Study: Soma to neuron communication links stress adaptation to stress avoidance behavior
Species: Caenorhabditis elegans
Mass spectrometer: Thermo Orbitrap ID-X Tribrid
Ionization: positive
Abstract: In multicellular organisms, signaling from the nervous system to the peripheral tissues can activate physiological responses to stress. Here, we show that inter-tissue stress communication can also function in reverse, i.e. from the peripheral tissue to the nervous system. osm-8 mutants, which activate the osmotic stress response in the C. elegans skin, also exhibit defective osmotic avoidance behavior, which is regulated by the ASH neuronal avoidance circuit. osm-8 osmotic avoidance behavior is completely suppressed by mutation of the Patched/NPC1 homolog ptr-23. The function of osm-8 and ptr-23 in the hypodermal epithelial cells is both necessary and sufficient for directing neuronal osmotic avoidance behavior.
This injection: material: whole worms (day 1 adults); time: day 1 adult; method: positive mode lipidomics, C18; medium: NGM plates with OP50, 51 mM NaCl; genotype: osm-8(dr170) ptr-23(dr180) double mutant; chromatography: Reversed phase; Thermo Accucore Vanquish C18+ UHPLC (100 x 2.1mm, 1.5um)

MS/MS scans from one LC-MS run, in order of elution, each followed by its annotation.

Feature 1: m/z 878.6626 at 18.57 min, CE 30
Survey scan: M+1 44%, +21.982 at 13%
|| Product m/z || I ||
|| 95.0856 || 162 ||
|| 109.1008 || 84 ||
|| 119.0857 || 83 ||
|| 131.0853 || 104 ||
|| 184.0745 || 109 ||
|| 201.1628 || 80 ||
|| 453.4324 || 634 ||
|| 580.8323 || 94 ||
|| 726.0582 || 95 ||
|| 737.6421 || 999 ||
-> The ion is C51H93NO8P+.

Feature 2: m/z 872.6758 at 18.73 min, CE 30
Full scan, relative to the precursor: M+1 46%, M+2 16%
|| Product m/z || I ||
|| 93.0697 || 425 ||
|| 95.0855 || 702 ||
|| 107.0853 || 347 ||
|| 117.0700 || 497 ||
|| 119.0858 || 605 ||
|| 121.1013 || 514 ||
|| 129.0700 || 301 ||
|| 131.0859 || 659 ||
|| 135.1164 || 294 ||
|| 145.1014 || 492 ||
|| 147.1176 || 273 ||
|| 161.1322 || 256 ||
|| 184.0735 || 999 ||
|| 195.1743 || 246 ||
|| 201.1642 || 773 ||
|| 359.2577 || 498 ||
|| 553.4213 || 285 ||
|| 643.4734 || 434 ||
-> Formula only (level 4): ion C56H90NO6+; adduct uncertain.

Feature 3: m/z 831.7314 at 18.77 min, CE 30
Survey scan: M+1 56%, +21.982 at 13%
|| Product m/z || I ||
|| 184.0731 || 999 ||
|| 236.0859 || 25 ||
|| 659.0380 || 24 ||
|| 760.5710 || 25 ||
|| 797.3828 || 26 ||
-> SM 43:0;O2, C48H99N2O6P, [M+H]+; sphingomyelin by its class-specific fragments.

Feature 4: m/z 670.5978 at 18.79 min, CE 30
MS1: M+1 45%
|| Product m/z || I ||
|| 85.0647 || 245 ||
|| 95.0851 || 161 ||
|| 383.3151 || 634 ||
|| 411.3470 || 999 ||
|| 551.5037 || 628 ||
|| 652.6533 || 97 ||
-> Ion formula probably C40H80NO6+.

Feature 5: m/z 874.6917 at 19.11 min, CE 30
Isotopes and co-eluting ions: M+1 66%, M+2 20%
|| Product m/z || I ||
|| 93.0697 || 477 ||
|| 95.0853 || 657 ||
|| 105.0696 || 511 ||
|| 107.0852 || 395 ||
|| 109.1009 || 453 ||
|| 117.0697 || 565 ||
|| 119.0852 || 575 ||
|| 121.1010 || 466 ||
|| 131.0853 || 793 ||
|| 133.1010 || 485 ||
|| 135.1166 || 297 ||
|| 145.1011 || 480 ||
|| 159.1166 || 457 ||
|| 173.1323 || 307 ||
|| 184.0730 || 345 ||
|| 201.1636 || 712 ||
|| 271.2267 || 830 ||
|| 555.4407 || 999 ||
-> [M+NH4]+ of TG 53:10, C56H88O6 (rule-based lipid annotation).

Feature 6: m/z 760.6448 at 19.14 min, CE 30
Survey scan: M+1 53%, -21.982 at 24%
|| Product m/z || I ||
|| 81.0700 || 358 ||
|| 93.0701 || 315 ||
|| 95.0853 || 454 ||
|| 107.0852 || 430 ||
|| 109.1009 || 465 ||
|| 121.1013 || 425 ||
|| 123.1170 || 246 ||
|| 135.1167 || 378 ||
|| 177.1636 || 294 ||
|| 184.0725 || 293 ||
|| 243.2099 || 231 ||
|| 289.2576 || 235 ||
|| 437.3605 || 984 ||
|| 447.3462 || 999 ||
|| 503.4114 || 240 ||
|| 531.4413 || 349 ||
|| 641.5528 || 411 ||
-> The ion is C47H86NO6+. Class: Glycerolipids.

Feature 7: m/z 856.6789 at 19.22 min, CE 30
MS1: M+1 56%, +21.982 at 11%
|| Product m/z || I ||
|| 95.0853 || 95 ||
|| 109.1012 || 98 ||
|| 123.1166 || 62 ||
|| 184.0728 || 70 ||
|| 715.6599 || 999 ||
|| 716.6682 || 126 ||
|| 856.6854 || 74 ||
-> The ion is C49H95NO8P+.

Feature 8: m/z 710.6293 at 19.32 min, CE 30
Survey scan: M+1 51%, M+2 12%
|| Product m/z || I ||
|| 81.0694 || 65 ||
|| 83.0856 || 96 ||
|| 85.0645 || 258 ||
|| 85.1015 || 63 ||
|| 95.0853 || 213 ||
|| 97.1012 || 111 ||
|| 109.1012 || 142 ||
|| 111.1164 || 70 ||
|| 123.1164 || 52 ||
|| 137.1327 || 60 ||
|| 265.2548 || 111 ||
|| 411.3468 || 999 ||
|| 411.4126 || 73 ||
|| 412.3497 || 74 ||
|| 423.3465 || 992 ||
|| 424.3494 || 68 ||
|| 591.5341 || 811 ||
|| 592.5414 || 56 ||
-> C43H84NO6+; most likely C43H80O6 as [M+NH4]+. No structure assigned. Class: Glycerolipids.

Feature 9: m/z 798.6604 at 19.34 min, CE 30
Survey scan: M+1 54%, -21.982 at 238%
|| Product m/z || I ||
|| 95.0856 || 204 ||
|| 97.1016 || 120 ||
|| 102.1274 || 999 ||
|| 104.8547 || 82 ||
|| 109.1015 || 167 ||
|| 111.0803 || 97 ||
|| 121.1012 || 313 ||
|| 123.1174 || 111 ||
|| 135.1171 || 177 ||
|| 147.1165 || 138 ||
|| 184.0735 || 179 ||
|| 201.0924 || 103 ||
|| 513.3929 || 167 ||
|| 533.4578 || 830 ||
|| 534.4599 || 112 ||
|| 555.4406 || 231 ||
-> The ion is C50H88NO6+.

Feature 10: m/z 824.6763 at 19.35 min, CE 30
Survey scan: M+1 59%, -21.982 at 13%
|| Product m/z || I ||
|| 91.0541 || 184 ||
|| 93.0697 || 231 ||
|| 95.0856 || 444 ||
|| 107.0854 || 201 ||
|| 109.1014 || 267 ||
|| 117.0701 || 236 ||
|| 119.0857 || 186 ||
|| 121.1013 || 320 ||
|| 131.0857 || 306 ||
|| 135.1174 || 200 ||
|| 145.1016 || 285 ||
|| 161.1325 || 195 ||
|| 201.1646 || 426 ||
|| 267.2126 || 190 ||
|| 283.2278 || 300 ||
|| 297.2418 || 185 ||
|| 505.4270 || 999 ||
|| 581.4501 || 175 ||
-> The ion is C52H90NO6+.

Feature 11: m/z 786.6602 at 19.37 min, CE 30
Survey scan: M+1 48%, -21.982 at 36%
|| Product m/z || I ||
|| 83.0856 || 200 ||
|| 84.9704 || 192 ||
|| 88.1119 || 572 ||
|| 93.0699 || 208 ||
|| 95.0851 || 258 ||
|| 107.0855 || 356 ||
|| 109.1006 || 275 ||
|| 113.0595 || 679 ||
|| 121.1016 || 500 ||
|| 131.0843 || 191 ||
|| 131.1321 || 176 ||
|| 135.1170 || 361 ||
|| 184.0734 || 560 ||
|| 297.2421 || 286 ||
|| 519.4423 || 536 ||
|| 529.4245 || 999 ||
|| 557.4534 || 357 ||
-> Formula only (level 4): ion C49H88NO6+; adduct uncertain.

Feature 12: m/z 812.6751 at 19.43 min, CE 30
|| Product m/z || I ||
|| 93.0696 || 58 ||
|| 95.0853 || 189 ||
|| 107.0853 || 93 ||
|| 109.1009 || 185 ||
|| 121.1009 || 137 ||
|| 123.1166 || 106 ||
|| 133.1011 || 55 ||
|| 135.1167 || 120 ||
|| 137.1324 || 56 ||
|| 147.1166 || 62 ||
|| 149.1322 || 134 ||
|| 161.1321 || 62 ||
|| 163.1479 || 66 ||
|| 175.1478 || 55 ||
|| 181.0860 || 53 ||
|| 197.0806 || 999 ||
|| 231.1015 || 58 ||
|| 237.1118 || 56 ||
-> C51H90NO6+; most likely C51H86O6 as [M+NH4]+. No structure assigned.

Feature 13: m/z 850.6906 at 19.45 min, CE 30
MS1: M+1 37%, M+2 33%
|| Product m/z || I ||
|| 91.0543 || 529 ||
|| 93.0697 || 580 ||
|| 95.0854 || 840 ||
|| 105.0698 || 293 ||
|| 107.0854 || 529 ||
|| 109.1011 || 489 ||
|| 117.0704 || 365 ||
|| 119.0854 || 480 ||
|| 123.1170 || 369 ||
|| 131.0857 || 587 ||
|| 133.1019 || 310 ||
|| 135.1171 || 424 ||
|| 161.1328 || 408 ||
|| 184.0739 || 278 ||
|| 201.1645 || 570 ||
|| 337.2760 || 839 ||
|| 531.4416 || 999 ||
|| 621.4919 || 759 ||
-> The ion is C54H92NO6+. Class: Glycerolipids.

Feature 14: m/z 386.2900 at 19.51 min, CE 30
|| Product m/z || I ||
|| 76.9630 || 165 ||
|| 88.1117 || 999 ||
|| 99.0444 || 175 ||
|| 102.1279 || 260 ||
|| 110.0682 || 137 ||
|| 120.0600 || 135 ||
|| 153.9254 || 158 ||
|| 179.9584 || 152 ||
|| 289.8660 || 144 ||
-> The ion is C21H40NO5+.

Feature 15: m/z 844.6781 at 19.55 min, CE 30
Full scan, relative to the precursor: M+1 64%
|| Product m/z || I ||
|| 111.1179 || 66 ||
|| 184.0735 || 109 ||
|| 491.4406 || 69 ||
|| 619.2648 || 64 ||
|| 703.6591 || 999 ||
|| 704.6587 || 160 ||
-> The ion is C48H95NO8P+.

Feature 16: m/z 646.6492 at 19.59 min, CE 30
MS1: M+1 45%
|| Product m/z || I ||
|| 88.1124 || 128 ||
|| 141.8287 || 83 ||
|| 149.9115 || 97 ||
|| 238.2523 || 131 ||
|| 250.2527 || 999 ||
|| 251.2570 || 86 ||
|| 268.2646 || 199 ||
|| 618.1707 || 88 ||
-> [M+H-H2O]+ of Cer 43:1;O2, C43H85NO3.

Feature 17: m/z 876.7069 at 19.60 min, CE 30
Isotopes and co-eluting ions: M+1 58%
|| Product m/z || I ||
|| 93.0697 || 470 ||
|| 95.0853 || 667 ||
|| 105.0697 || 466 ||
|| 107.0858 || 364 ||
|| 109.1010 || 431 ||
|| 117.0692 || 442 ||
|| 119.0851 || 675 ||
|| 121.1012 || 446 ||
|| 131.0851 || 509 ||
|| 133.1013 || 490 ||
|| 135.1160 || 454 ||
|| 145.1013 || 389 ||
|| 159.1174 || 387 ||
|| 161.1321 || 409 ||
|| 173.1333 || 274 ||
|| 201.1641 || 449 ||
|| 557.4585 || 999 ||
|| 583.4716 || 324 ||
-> The ion is C56H94NO6+. Class: Glycerolipids.

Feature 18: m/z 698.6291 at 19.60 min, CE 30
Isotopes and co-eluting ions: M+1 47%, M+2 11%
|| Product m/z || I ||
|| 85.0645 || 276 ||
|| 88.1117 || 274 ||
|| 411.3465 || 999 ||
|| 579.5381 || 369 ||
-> The ion is C42H84NO6+.

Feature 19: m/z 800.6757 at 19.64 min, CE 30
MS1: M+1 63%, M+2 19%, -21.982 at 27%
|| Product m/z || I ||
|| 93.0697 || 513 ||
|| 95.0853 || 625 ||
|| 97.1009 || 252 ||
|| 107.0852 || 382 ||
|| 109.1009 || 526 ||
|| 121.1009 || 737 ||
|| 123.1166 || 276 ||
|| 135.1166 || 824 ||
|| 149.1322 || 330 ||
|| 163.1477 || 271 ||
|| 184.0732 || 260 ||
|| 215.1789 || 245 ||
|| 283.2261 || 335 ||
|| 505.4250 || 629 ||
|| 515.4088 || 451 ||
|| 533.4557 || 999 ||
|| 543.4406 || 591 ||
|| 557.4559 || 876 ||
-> The ion is C50H90NO6+.

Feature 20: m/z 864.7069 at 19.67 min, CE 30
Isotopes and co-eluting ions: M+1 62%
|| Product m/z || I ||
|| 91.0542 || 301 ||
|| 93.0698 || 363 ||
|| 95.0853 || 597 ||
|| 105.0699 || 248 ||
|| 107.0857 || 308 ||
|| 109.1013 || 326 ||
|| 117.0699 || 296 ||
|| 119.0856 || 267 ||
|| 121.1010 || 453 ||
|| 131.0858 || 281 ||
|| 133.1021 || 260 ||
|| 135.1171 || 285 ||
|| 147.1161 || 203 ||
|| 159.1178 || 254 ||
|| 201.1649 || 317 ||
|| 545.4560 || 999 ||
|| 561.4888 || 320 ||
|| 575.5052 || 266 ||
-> The ion is C55H94NO6+.
